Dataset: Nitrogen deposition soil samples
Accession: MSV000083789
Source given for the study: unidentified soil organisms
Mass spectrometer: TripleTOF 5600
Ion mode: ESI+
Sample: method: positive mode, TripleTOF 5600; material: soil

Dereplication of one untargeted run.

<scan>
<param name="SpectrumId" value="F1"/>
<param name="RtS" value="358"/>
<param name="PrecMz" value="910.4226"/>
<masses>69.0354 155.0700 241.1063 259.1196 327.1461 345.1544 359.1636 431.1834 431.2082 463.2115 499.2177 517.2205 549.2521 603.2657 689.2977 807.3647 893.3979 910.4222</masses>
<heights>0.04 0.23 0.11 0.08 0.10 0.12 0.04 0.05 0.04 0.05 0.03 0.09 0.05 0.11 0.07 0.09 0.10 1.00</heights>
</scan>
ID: Unknown.

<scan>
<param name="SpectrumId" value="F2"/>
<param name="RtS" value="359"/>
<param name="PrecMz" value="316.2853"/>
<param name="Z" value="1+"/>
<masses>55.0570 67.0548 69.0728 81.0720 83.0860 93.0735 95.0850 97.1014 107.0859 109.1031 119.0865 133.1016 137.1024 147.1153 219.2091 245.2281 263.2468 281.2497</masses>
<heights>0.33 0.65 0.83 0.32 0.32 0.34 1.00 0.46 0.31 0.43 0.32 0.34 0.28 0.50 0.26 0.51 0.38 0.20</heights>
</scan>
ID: Ion formula C18H38NO3+; adduct and structure open. (p = 0.93).
Peak formulas, by exact mass: 281.2497 = C18H33O2+ (H2O + NH3 lost); 245.2281 = C18H29+ (H9NO3 lost); 219.2091 = C16H27+ (C2H11NO3 lost); 133.1016 = C10H13+ (C8H25NO3 lost); 119.0865 = C9H11+ (C9H27NO3 lost); 107.0859 = C8H11+; 97.1014 = C7H13+; 95.0850 = C7H11+; 83.0860 = C6H11+; 67.0548 = C5H7+
Possible structures for C18H34O3 [M+NH4]+ (probability): 10-Oxooctadecanoic acid, CCCCCCCCC(=O)CCCCCCCCC(=O)O 0.10; other 0.90

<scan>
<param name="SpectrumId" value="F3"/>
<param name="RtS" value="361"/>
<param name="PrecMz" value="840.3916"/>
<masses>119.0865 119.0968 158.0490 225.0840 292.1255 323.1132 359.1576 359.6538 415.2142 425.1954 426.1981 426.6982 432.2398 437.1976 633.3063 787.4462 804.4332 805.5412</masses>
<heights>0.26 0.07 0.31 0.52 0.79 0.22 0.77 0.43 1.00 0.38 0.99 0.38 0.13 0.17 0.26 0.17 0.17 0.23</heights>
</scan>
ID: No confident match or formula.
